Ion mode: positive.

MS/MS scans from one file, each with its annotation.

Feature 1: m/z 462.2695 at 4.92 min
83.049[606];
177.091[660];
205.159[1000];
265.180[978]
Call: The ion is C22H40NO9+.
Peak assignments: 83.049 C5H7O+; 177.091 C11H13O2+; 205.159 C14H21O+; 265.180 C16H25O3+

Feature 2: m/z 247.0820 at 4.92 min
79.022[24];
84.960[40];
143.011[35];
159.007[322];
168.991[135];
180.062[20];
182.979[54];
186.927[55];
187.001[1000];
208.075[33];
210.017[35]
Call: No confident match or formula.

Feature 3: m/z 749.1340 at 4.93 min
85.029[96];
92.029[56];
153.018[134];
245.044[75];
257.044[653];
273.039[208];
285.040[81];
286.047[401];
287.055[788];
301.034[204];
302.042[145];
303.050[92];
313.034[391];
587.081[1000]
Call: Ion C36H29O18+, likely [M+H]+ of C36H28O18; structure open. Likely class: Flavonoids.
Peak assignments: 85.029 C4H5O2+; 153.018 C7H5O4+; 245.044 C13H9O5+; 257.044 C14H9O5+; 273.039 C14H9O6+; 285.040 C15H9O6+; 286.047 C15H10O6+•; 287.055 C15H11O6+; 301.034 C15H9O7+; 302.042 C15H10O7+•; 303.050 C15H11O7+; 313.034 C16H9O7+; 587.081 C30H19O13+

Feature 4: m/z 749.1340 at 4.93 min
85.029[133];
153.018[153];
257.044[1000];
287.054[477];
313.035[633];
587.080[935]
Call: Ion C36H29O18+, likely [M+H]+ of C36H28O18; structure open. Likely class: Flavonoids.
Peak assignments: 85.029 C4H5O2+; 153.018 C7H5O4+; 257.044 C14H9O5+; 313.035 C16H9O7+; 587.080 C30H19O13+

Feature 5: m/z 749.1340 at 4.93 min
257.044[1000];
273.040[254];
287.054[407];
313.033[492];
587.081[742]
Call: Ion C36H29O18+, likely [M+H]+ of C36H28O18; structure open. Likely class: Flavonoids.
Peak assignments: 257.044 C14H9O5+; 273.040 C14H9O6+; 313.033 C16H9O7+; 587.081 C30H19O13+

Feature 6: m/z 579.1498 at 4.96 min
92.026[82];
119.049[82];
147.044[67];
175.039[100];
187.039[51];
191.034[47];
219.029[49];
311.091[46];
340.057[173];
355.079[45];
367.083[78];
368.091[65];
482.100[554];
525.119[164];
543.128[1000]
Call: Ion C30H27O12+, likely [M+H]+ of C30H26O12; structure open.
Peak assignments: 119.049 C8H7O+; 147.044 C9H7O2+; 175.039 C10H7O3+; 187.039 C11H7O3+; 191.034 C10H7O4+; 219.029 C11H7O5+; 311.091 C18H15O5+; 340.057 C18H12O7+•; 482.100 C28H18O8+•; 525.119 C30H21O9+; 543.128 C30H23O10+
Possible structures for C30H26O12 [M+H]+ (probability): 0.15 COc1cc(O)c(C(=O)O)c(-c2c(C)cc(O)c(O)c2-c2c(O)c(O)cc(C)c2-c2cc(OC)cc(O)c2C(=O)O)c1; 0.13 COc1cc(C=CC(=O)O)cc(C(=Cc2cc(OC)c(O)c(-c3cc(C=CC(=O)O)cc(OC)c3O)c2)C(=O)O)c1O; 0.72 none of these

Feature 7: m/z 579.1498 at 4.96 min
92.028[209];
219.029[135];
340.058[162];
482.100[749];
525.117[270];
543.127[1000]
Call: Ion C30H27O12+, likely [M+H]+ of C30H26O12; structure open.
Peak assignments: 219.029 C11H7O5+; 340.058 C18H12O7+•; 482.100 C28H18O8+•; 525.117 C30H21O9+; 543.127 C30H23O10+
Possible structures for C30H26O12 [M+H]+ (probability): 0.15 COc1cc(O)c(C(=O)O)c(-c2c(C)cc(O)c(O)c2-c2c(O)c(O)cc(C)c2-c2cc(OC)cc(O)c2C(=O)O)c1; 0.13 COc1cc(C=CC(=O)O)cc(C(=Cc2cc(OC)c(O)c(-c3cc(C=CC(=O)O)cc(OC)c3O)c2)C(=O)O)c1O; 0.72 none of these

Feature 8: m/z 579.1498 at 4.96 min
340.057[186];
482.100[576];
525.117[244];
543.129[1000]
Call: The ion is C30H27O12+.
Peak assignments: 340.057 C18H12O7+•; 482.100 C28H18O8+•; 525.117 C30H21O9+; 543.129 C30H23O10+
Possible structures for C30H26O12 [M+H]+ (probability): 0.26 COc1cc(O)c(C(=O)O)c(-c2c(C)cc(O)c(O)c2-c2c(O)c(O)cc(C)c2-c2cc(OC)cc(O)c2C(=O)O)c1; 0.09 hypocrellin D, COC1=CC(=O)c2c(O)c(OC)c3c(c2C1=O)-c1c2c(c(O)c(OC)c1C(C(C)=O)C(C)(O)C3)C(=O)C=C(OC)C2=O; 0.04 COC(=O)CC(O)CC12C(=O)c3cccc(O)c3C(=O)C1C(C(O)CC(=O)OC)C1=C2C(=O)c2c(O)cccc2C1=O; 0.61 none of these

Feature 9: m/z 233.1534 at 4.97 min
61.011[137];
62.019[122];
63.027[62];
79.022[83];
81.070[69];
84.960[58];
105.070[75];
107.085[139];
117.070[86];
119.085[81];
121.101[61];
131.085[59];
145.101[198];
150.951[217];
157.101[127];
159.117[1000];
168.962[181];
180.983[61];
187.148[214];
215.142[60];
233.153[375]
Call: The ion is C15H21O2+.
Peak assignments: 81.070 C6H9+; 105.070 C8H9+; 107.085 C8H11+; 117.070 C9H9+; 119.085 C9H11+; 121.101 C9H13+; 131.085 C10H11+; 145.101 C11H13+; 157.101 C12H13+; 159.117 C12H15+; 187.148 C14H19+; 215.142 C15H19O+; 233.153 precursor

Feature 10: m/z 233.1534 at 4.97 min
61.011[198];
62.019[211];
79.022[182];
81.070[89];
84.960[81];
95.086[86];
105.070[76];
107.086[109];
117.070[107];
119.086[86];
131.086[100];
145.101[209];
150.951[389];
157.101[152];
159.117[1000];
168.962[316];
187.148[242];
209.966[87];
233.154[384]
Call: The ion is C15H21O2+.
Peak assignments: 81.070 C6H9+; 95.086 C7H11+; 105.070 C8H9+; 107.086 C8H11+; 117.070 C9H9+; 119.086 C9H11+; 131.086 C10H11+; 145.101 C11H13+; 157.101 C12H13+; 159.117 C12H15+; 187.148 C14H19+; 233.154 precursor
Possible structures for C15H22O3 [M+H-H2O]+ (probability): 0.11 11-beta-H,13-dihydrosantamarine, CC1=CCC(O)C2(C)CCC3C(C)C(=O)OC3C12; 0.03 3alpha-Hydroxyartemisinic acid, CC1=CC2C(CC1O)C(C)=CCC2C(C)C(=O)O; 0.86 none of these

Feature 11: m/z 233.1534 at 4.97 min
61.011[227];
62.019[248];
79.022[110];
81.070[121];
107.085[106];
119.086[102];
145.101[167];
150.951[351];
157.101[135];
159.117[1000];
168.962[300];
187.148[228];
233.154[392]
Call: The ion is C15H21O2+.
Peak assignments: 81.070 C6H9+; 107.085 C8H11+; 119.086 C9H11+; 145.101 C11H13+; 157.101 C12H13+; 159.117 C12H15+; 187.148 C14H19+; 233.154 precursor
Possible structures for C15H22O3 [M+H-H2O]+ (probability): 0.11 11-beta-H,13-dihydrosantamarine, CC1=CCC(O)C2(C)CCC3C(C)C(=O)OC3C12; 0.03 3alpha-Hydroxyartemisinic acid, CC1=CC2C(CC1O)C(C)=CCC2C(C)C(=O)O; 0.86 none of these

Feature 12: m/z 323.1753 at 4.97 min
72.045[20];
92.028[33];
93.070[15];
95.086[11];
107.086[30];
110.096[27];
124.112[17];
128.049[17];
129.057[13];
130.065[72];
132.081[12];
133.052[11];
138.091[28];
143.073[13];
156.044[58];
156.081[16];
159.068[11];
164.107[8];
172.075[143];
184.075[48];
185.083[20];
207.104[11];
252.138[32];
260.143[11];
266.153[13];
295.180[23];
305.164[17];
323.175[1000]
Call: Best formula C20H22N2O2 as [M+H]+; not identified further.
Peak assignments: 72.045 C3H6NO+; 93.070 C7H9+; 95.086 C7H11+; 107.086 C8H11+; 110.096 C7H12N+; 124.112 C8H14N+; 128.049 C9H6N+; 130.065 C9H8N+; 132.081 C9H10N+; 138.091 C8H12NO+; 156.044 C10H6NO+; 156.081 C11H10N+; 164.107 C10H14NO+; 172.075 C11H10NO+; 184.075 C12H10NO+; 185.083 C12H11NO+•; 252.138 C17H18NO+; 260.143 C19H18N+; 295.180 C19H23N2O+; 305.164 C20H21N2O+; 323.175 precursor
